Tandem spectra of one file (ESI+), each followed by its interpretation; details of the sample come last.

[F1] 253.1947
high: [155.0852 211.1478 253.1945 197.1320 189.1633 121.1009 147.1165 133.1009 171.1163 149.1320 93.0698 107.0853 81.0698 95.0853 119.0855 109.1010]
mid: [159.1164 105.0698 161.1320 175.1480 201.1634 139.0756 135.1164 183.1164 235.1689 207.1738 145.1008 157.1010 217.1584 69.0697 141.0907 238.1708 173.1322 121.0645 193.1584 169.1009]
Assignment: Best ion formula, uncertain: C19H25+. It comes off at 10.5 min.
Fragment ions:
  m/z 69.0697 C5H9+
  m/z 81.0698 C6H9+
  m/z 93.0698 C7H9+
  m/z 95.0853 C7H11+
  m/z 105.0698 C8H9+
  m/z 107.0853 C8H11+
  m/z 109.1010 C8H13+
  m/z 119.0855 C9H11+
  m/z 121.1009 C9H13+
  m/z 133.1009 C10H13+
  m/z 135.1164 C10H15+
  m/z 145.1008 C11H13+
  m/z 147.1165 C11H15+
  m/z 149.1320 C11H17+
  m/z 155.0852 C12H11+ loss of C7H14
  m/z 157.1010 C12H13+ loss of C7H12
  m/z 159.1164 C12H15+ loss of C7H10
  m/z 161.1320 C12H17+ loss of C7H8
  m/z 169.1009 C13H13+ loss of C6H12
  m/z 171.1163 C13H15+ loss of C6H10
  m/z 173.1322 C13H17+ loss of C6H8
  m/z 175.1480 C13H19+ loss of C6H6
  m/z 183.1164 C14H15+ loss of C5H10
  m/z 189.1633 C14H21+ loss of C5H4
  m/z 197.1320 C15H17+ loss of C4H8
  m/z 201.1634 C15H21+ loss of C4H4
  m/z 211.1478 C16H19+ loss of C3H6
  m/z 238.1708 C18H22+•
  m/z 253.1945 C19H25+ (precursor)

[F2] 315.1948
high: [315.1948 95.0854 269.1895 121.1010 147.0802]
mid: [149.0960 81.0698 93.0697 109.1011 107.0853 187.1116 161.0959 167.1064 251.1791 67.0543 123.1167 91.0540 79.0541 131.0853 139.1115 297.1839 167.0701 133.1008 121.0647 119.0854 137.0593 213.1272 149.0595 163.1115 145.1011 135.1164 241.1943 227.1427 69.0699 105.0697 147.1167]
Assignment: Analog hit: 7-ethenyl-1,4a,7-trimethyl-6-oxo-2,3,4,8,8a,9,10,10a-octahydrophenanthrene-1-carboxylic acid | C=CC1(C)CC2CCC3C(C)(C(=O)O)CCCC3(C)C2=CC1=O | [M+H]+ | delta -2.0157 | -H2. That gives C20H26O3 ([M+H]+). Treat the relationship as a lead only. It comes off at 10.5 min.
Fragment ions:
  m/z 67.0543 C5H7+
  m/z 69.0699 C5H9+
  m/z 79.0541 C6H7+
  m/z 81.0698 C6H9+
  m/z 91.0540 C7H7+
  m/z 93.0697 C7H9+
  m/z 95.0854 C7H11+
  m/z 105.0697 C8H9+
  m/z 107.0853 C8H11+
  m/z 109.1011 C8H13+
  m/z 119.0854 C9H11+
  m/z 121.0647 C8H9O+
  m/z 121.1010 C9H13+
  m/z 123.1167 C9H15+
  m/z 131.0853 C10H11+
  m/z 133.1008 C10H13+
  m/z 135.1164 C10H15+
  m/z 139.1115 C9H15O+
  m/z 145.1011 C11H13+
  m/z 147.0802 C10H11O+
  m/z 147.1167 C11H15+
  m/z 149.0960 C10H13O+
  m/z 161.0959 C11H13O+
  m/z 163.1115 C11H15O+
  m/z 187.1116 C13H15O+
  m/z 213.1272 C15H17O+
  m/z 241.1943 C18H25+ loss of C2H2O3
  m/z 251.1791 C19H23+ loss of CH2O2 + H2O
  m/z 269.1895 C19H25O+ loss of CH2O2
  m/z 315.1948 C20H27O3+ (precursor)

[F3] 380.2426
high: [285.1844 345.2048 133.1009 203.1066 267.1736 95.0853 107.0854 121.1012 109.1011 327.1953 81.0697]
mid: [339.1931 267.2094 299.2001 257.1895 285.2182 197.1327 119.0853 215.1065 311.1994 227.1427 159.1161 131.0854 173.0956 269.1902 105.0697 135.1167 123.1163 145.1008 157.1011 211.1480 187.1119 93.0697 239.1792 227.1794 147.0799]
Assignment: C21H34NO5+; most likely C21H30O5 as [M+NH4]+. No structure assigned. It comes off at 10.5 min.
Fragment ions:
  m/z 81.0697 C6H9+
  m/z 93.0697 C7H9+
  m/z 95.0853 C7H11+
  m/z 105.0697 C8H9+
  m/z 107.0854 C8H11+
  m/z 109.1011 C8H13+
  m/z 119.0853 C9H11+
  m/z 121.1012 C9H13+
  m/z 123.1163 C9H15+
  m/z 131.0854 C10H11+
  m/z 133.1009 C10H13+
  m/z 135.1167 C10H15+
  m/z 145.1008 C11H13+
  m/z 147.0799 C10H11O+
  m/z 157.1011 C12H13+
  m/z 159.1161 C12H15+
  m/z 173.0956 C12H13O+
  m/z 187.1119 C13H15O+
  m/z 197.1327 C15H17+
  m/z 203.1066 C13H15O2+
  m/z 227.1794 C17H23+
  m/z 239.1792 C18H23+
  m/z 257.1895 C18H25O+
  m/z 267.1736 C19H23O+
  m/z 267.2094 C20H27+
  m/z 269.1902 C19H25O+
  m/z 285.1844 C19H25O2+ loss of C2H9NO3
  m/z 299.2001 C20H27O2+ loss of CH7NO3
  m/z 327.1953 C21H27O3+ loss of 2 H2O + NH3
  m/z 345.2048 C21H29O4+ loss of H2O + NH3
Structure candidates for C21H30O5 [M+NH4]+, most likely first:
  C=C1C(=O)OC23CCC4C(C)(C(=O)OC)CCCC4(C)C2CCC1(O)C3 (0.07)
  COC(=O)C1(C)CCCC2(C)C3=C(C(O)CC12)C(C)C(=CC(=O)O)CC3 (0.06)
  none of these (0.87)

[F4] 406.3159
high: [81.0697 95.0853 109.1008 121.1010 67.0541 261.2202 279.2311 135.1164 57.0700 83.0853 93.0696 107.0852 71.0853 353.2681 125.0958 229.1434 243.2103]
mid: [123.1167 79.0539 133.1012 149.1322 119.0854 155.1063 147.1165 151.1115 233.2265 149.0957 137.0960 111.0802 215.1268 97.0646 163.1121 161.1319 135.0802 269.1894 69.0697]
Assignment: C21H44NO6+; most likely C21H40O6 as [M+NH4]+. No structure assigned. Likely class: Fatty Acyls. It comes off at 10.5 min.
Fragment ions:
  m/z 57.0700 C4H9+
  m/z 67.0541 C5H7+
  m/z 69.0697 C5H9+
  m/z 71.0853 C5H11+
  m/z 79.0539 C6H7+
  m/z 81.0697 C6H9+
  m/z 83.0853 C6H11+
  m/z 93.0696 C7H9+
  m/z 95.0853 C7H11+
  m/z 97.0646 C6H9O+
  m/z 107.0852 C8H11+
  m/z 109.1008 C8H13+
  m/z 111.0802 C7H11O+
  m/z 119.0854 C9H11+
  m/z 121.1010 C9H13+
  m/z 123.1167 C9H15+
  m/z 125.0958 C8H13O+
  m/z 133.1012 C10H13+
  m/z 135.0802 C9H11O+
  m/z 135.1164 C10H15+
  m/z 137.0960 C9H13O+
  m/z 147.1165 C11H15+
  m/z 149.0957 C10H13O+
  m/z 149.1322 C11H17+
  m/z 151.1115 C10H15O+
  m/z 155.1063 C9H15O2+
  m/z 161.1319 C12H17+
  m/z 163.1121 C11H15O+
  m/z 215.1268 C11H19O4+
  m/z 243.2103 C18H27+
  m/z 261.2202 C18H29O+
  m/z 279.2311 C18H31O2+
  m/z 353.2681 C21H37O4+ loss of 2 H2O + NH3

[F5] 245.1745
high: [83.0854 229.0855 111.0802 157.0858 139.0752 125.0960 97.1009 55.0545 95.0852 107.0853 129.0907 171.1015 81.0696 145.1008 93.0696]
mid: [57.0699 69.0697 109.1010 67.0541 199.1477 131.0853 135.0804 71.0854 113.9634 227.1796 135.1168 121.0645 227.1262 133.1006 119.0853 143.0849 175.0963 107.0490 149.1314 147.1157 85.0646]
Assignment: C13H25O4+; most likely C13H24O4 as [M+H]+. No structure assigned. It comes off at 10.6 min.
Fragment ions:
  m/z 55.0545 C4H7+
  m/z 57.0699 C4H9+
  m/z 67.0541 C5H7+
  m/z 69.0697 C5H9+
  m/z 71.0854 C5H11+
  m/z 81.0696 C6H9+
  m/z 83.0854 C6H11+
  m/z 85.0646 C5H9O+
  m/z 93.0696 C7H9+
  m/z 95.0852 C7H11+
  m/z 97.1009 C7H13+
  m/z 107.0490 C7H7O+
  m/z 107.0853 C8H11+
  m/z 109.1010 C8H13+
  m/z 111.0802 C7H11O+
  m/z 119.0853 C9H11+
  m/z 121.0645 C8H9O+
  m/z 125.0960 C8H13O+
  m/z 129.0907 C7H13O2+
  m/z 131.0853 C10H11+
  m/z 133.1006 C10H13+
  m/z 135.1168 C10H15+
  m/z 143.0849 C11H11+
  m/z 145.1008 C11H13+
  m/z 147.1157 C11H15+ loss of C2H10O4
  m/z 149.1314 C11H17+ loss of C2H8O4
  m/z 157.0858 C8H13O3+ loss of C5H12O
  m/z 171.1015 C9H15O3+ loss of C4H10O
  m/z 175.0963 C8H15O4+ loss of C5H10

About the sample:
Listed for the study as a whole: Bacteria, Fungi
MS platform: Q Exactive Plus
Extract: 50% methanol soak
Material: wood shavings extract
Method: reverse phase LC-MS/MS, Q Exactive Plus
Title: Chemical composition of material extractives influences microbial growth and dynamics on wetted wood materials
Keywords: metabolomics, built environment, wood
